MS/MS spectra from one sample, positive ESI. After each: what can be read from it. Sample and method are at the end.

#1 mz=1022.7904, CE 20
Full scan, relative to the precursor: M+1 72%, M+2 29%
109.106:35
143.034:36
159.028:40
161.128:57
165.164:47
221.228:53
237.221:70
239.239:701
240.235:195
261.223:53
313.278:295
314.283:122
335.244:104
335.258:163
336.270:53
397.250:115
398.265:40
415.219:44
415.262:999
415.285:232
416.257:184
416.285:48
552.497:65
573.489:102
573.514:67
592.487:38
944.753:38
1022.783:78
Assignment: Ion formula C59H108NO12+; adduct and structure open. Likely class: Organooxygen compounds. Retention time: 376 s.
Peaks: 1022.783 = C59H108NO12+ precursor; 573.489 = C37H65O4+; 416.257 = C28H34NO2+; 415.285 = C26H39O4+; 415.262 = C29H35O2+; 415.219 = C17H35O11+; 336.270 = C24H34N+; 335.258 = C21H35O3+; 335.244 = C17H35O6+; 313.278 = C22H35N+•; 237.221 = C16H29O+; 165.164 = C12H21+; 159.028 = C6H7O5+

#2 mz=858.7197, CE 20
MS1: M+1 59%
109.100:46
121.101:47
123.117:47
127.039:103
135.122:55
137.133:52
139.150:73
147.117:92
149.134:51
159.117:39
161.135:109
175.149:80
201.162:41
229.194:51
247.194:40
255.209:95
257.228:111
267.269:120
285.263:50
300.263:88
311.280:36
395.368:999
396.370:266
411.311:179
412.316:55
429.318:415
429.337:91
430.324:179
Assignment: Level 3: C53H92O7 | [M+NH4]+ | C1C=C2CC(OC3OC(COC(=O)CCCCCCCCCCCCCCCCC)C(O)C(O)C3O)CCC2(C)C2CCC3(C)C(C(C)C=CC(CC)C(C)C)CCC3C12 or isomer The spectrum does not place double bonds or branches. (Lipids and lipid-like molecules > Steroids and steroid derivatives). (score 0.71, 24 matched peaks). Retention time: 383 s.
Peaks: 429.318 = C31H41O+; 411.311 = C24H43O5+; 395.368 = C29H47+; 267.269 = C18H35O+; 257.228 = C19H29+; 229.194 = C17H25+; 159.117 = C12H15+; 147.117 = C11H15+; 137.133 = C10H17+; 127.039 = C6H7O3+; 123.117 = C9H15+; 109.100 = C8H13+

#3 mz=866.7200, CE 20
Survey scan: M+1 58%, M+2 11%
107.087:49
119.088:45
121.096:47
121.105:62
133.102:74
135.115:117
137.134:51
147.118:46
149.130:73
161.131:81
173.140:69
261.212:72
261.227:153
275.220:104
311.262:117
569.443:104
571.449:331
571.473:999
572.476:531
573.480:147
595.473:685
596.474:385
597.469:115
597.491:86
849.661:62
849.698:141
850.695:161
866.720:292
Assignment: [M+NH4]+ of TG 52:7, C55H92O6 (rule-based lipid annotation). Retention time: 441 s.
Peaks: 866.720 = C55H96NO6+ precursor; 850.695 = C54H92NO6+ loss of CH4; 849.698 = C55H93O6+ loss of NH3; 597.491 = C39H65O4+; 595.473 = C39H63O4+; 571.473 = C37H63O4+; 569.443 = C36H59NO4+•; 311.262 = C22H33N+•; 275.220 = C15H31O4+; 133.102 = C10H13+

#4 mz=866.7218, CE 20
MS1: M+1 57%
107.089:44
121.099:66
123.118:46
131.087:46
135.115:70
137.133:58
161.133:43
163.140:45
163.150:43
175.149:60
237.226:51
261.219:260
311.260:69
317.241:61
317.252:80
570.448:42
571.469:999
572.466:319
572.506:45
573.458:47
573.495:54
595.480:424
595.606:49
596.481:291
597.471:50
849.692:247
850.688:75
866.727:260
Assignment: Ion formula C55H96NO6+; adduct and structure open. Likely class: Glycerolipids. Retention time: 442 s.
Peaks: 866.727 = C55H96NO6+ precursor; 850.688 = C54H92NO6+ loss of CH4; 596.481 = C39H64O4+•; 595.480 = C35H65NO6+•; 572.506 = C37H66NO3+; 572.466 = C36H62NO4+; 571.469 = C37H63O4+; 175.149 = C13H19+; 161.133 = C12H17+; 137.133 = C10H17+

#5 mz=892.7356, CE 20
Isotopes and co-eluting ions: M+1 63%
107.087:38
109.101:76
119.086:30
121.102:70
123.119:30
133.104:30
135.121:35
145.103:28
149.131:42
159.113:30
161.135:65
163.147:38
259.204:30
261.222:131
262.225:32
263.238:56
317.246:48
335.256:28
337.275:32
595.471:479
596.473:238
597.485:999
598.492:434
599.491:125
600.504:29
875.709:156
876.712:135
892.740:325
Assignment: Lipid: TG 54:8 (C57H94O6, [M+NH4]+). Retention time: 447 s.
Peaks: 892.740 = C57H98NO6+ precursor; 876.712 = C56H94NO6+ loss of CH4; 875.709 = C57H95O6+ loss of NH3; 597.485 = C39H65O4+; 595.471 = C39H63O4+; 263.238 = C18H31O+; 261.222 = C18H29O+; 109.101 = C8H13+

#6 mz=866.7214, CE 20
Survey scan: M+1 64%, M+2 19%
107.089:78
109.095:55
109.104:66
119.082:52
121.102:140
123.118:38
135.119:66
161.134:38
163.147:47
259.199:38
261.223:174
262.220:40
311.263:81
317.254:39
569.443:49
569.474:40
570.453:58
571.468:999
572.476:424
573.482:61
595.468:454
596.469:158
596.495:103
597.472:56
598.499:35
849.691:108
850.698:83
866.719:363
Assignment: Level 3: TG 52:7 | C55H92O6 | [M+NH4]+. Sum composition; the individual chains are not resolved. Retention time: 443 s.
Peaks: 866.719 = C55H96NO6+ precursor; 570.453 = C36H60NO4+; 163.147 = C12H19+

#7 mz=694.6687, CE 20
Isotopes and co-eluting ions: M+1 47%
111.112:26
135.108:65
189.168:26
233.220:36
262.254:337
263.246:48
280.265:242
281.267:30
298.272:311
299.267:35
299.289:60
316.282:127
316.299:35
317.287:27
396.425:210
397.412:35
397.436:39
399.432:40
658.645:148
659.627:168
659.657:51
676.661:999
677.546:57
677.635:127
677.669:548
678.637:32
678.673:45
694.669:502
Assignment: C44H88NO4+; most likely C44H87NO4 as [M+H]+. No structure assigned. Likely class: Sphingolipids. Retention time: 387 s.
Peaks: 694.669 = C44H88NO4+ precursor; 676.661 = C44H86NO3+ loss of H2O; 298.272 = C18H36NO2+; 280.265 = C18H34NO+; 262.254 = C18H32N+

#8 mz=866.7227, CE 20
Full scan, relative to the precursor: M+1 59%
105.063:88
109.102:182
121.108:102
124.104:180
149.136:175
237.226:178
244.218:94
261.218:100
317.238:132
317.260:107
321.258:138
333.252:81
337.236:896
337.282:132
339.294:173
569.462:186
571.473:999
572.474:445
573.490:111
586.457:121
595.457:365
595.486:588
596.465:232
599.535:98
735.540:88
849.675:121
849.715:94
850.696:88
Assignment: Ion formula C55H96NO6+; adduct and structure open. Likely class: Glycerolipids. Retention time: 446 s.
Peaks: 850.696 = C54H92NO6+ loss of CH4; 596.465 = C38H62NO4+; 595.457 = C38H61NO4+•; 586.457 = C37H62O5+•; 571.473 = C37H63O4+; 339.294 = C24H37N+•; 337.236 = C20H33O4+; 321.258 = C24H33+

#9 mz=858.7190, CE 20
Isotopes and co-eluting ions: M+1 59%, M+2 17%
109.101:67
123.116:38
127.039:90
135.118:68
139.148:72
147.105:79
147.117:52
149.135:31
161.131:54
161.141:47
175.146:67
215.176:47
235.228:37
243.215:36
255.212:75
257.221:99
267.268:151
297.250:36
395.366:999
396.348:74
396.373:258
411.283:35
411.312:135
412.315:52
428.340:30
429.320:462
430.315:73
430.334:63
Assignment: Level 3: C53H92O7 | [M+NH4]+ | CCCCCCCCCCCCCCCCCC(=O)OCC1OC(OC2CCC3(C)C(=CCC4C3CCC3(C)C(C(C)C=CC(CC)C(C)C)CCC43)C2)C(O)C(O)C1O or isomer Branching and double-bond position are not determined by this spectrum. Belongs to Lipids and lipid-like molecules / Steroids and steroid derivatives. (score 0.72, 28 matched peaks). Retention time: 379 s.
Peaks: 430.315 = C23H44NO6+; 429.320 = C24H45O6+; 411.312 = C24H43O5+; 396.373 = C29H48+•; 395.366 = C29H47+; 267.268 = C18H35O+; 147.117 = C11H15+; 139.148 = C10H19+; 135.118 = C10H15+; 127.039 = C6H7O3+; 123.116 = C9H15+; 109.101 = C8H13+

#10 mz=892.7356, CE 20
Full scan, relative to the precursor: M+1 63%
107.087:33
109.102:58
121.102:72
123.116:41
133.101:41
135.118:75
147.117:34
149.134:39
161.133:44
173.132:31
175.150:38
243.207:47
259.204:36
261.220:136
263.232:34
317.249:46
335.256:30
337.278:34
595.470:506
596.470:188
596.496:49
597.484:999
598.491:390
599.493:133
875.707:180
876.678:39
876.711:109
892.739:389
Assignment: Lipid: TG 54:8 (C57H94O6, [M+NH4]+). Retention time: 447 s.
Peaks: 892.739 = C57H98NO6+ precursor; 876.711 = C56H94NO6+ loss of CH4; 596.470 = C38H62NO4+; 595.470 = C39H63O4+; 317.249 = C21H33O2+; 261.220 = C18H29O+; 161.133 = C12H17+; 133.101 = C10H13+; 123.116 = C9H15+; 109.102 = C8H13+

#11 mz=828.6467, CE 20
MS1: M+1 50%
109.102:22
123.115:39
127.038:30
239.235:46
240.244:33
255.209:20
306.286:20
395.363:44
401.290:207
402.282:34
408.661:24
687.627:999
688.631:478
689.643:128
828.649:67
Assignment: Level 3: PE 42:2 | C47H90NO8P | [M+H]+. Only the total of carbons and double bonds is known. Retention time: 365 s.
Peaks: 828.649 = C47H91NO8P+ precursor; 689.643 = C45H85O4+ loss of C2H6NO4P; 687.627 = C45H83O4+ loss of C2H8NO4P

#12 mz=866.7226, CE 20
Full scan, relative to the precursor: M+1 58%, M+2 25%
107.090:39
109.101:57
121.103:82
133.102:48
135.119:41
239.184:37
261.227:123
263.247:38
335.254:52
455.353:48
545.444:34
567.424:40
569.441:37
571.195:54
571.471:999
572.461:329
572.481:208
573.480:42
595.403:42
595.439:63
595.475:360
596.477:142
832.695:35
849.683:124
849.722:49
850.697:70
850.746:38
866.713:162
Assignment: [M+NH4]+ of TG 52:7, C55H92O6 (rule-based lipid annotation). Retention time: 445 s.
Peaks: 850.697 = C54H92NO6+ loss of CH4; 595.475 = C39H63O4+; 572.481 = C37H64O4+•; 571.471 = C37H63O4+; 455.353 = C30H47O3+; 133.102 = C10H13+; 109.101 = C8H13+

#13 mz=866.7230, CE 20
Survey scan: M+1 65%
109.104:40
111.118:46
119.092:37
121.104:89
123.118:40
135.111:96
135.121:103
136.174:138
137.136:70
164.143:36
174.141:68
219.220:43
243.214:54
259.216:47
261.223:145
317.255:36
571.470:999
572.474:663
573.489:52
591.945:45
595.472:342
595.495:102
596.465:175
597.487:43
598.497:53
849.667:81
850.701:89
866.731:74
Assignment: [M+NH4]+ of TG 52:7, C55H92O6 (rule-based lipid annotation). Sum composition; the individual chains are not resolved. Retention time: 441 s.
Peaks: 866.731 = C55H96NO6+ precursor; 597.487 = C39H65O4+; 596.465 = C38H62NO4+; 595.495 = C36H67O6+; 595.472 = C39H63O4+; 573.489 = C37H65O4+; 571.470 = C37H63O4+; 123.118 = C9H15+

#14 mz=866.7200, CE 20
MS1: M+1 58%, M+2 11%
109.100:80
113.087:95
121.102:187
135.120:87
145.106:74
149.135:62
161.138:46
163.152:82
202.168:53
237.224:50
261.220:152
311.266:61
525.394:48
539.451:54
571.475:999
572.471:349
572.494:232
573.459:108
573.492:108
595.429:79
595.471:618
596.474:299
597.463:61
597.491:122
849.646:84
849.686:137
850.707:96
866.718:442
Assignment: triacylglycerol; TG 52:7; C55H92O6; [M+NH4]+. Retention time: 441 s.
Peaks: 866.718 = C55H96NO6+ precursor; 597.491 = C39H65O4+; 595.471 = C39H63O4+; 573.492 = C40H63NO+•; 572.494 = C41H64O+•; 571.475 = C37H63O4+; 525.394 = C34H53O4+; 261.220 = C18H29O+

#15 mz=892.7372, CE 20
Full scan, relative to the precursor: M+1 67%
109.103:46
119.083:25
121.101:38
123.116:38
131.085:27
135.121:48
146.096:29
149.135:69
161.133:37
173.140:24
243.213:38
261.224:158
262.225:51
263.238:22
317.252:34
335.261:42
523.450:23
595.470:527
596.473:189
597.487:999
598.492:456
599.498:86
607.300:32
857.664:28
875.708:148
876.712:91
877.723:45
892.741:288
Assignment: [M+NH4]+ of TG 54:8, C57H94O6 (rule-based lipid annotation). Retention time: 446 s.
Peaks: 892.741 = C57H98NO6+ precursor; 876.712 = C56H94NO6+ loss of CH4; 875.708 = C57H95O6+ loss of NH3; 597.487 = C39H65O4+; 595.470 = C39H63O4+

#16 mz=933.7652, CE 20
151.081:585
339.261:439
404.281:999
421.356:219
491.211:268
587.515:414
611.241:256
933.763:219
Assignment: Ion formula C59H101N2O6+; adduct and structure open. This ion alone may not settle the call. Retention time: 447 s.
Peaks: 933.763 = C59H101N2O6+ precursor; 587.515 = C37H67N2O3+; 421.356 = C29H45N2+; 404.281 = C24H38NO4+

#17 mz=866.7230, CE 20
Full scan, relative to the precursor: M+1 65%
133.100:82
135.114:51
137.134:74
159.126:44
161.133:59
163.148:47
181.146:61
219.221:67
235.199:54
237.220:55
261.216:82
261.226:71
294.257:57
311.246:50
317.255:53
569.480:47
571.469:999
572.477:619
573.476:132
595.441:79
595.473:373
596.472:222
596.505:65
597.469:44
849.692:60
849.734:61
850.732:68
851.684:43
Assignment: triacylglycerol; TG 52:7; C55H92O6; [M+NH4]+. Retention time: 440 s.
Peaks: 849.692 = C55H93O6+ loss of NH3; 596.505 = C39H66NO3+; 595.473 = C39H63O4+; 573.476 = C36H63NO4+•; 572.477 = C37H64O4+•; 237.220 = C16H29O+; 163.148 = C12H19+; 161.133 = C12H17+

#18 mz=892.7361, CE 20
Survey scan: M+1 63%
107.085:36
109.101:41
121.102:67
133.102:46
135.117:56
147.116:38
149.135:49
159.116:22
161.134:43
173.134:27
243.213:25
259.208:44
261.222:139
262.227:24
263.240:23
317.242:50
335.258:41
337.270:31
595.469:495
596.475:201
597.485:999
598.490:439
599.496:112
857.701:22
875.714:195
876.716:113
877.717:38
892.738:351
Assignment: Level 3: TG 54:8 | C57H94O6 | [M+NH4]+. Retention time: 449 s.
Peaks: 892.738 = C57H98NO6+ precursor; 876.716 = C57H96O6+•; 875.714 = C57H95O6+ loss of NH3; 597.485 = C39H65O4+; 335.258 = C21H35O3+; 261.222 = C18H29O+; 135.117 = C10H15+; 109.101 = C8H13+

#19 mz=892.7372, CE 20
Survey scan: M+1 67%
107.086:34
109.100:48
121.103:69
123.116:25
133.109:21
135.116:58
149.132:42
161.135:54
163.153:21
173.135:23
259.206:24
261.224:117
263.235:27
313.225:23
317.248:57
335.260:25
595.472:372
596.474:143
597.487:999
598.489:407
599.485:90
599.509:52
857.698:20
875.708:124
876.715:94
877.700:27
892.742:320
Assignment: Lipid: TG 54:8 (C57H94O6, [M+NH4]+). Retention time: 446 s.
Peaks: 892.742 = C57H98NO6+ precursor; 875.708 = C57H95O6+ loss of NH3; 597.487 = C39H65O4+; 595.472 = C39H63O4+; 317.248 = C21H33O2+; 149.132 = C11H17+

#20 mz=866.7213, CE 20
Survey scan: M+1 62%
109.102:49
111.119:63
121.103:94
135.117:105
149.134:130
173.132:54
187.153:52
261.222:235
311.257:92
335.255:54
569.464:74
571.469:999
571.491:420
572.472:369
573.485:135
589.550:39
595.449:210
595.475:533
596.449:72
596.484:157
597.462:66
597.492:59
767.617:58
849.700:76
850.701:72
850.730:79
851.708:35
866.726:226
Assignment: [M+NH4]+ of TG 52:7, C55H92O6 (rule-based lipid annotation). Retention time: 442 s.
Peaks: 866.726 = C55H96NO6+ precursor; 849.700 = C55H93O6+ loss of NH3; 767.617 = C49H83O6+ loss of C6H13N; 595.475 = C39H63O4+; 573.485 = C37H65O4+; 571.491 = C34H67O6+; 311.257 = C19H35O3+; 261.222 = C18H29O+; 173.132 = C13H17+; 135.117 = C10H15+; 109.102 = C8H13+

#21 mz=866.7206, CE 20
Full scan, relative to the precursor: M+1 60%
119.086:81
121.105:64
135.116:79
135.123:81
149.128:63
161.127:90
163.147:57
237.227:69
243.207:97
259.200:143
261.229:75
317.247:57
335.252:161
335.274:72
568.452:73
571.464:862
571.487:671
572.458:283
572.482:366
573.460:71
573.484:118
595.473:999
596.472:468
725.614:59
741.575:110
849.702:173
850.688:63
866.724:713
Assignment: [M+NH4]+ of TG 52:7, C55H92O6 (rule-based lipid annotation). Retention time: 444 s.
Peaks: 866.724 = C55H96NO6+ precursor; 850.688 = C54H92NO6+ loss of CH4; 849.702 = C55H93O6+ loss of NH3; 595.473 = C39H63O4+; 572.482 = C37H64O4+•; 335.274 = C25H35+; 317.247 = C21H33O2+; 119.086 = C9H11+

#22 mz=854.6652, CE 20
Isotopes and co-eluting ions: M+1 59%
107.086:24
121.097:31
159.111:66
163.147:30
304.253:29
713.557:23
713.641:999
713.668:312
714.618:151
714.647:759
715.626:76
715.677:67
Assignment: PE 44:3, C49H92NO8P, [M+H]+; phosphatidylethanolamine by its class-specific fragments. Retention time: 378 s.
Peaks: 715.626 = C46H83O5+ loss of C3H10NO3P; 714.618 = C42H85NO5P+ loss of C7H8O3; 713.641 = C47H85O4+ loss of C2H8NO4P

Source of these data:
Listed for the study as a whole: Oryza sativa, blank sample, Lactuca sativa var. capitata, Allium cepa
MS platform: Waters Xevo G2 Q-Tof
Run details: tissue: leaf, stem; growth med: soil (promix and vermiculite); cultivar: Shimasanngo
Study: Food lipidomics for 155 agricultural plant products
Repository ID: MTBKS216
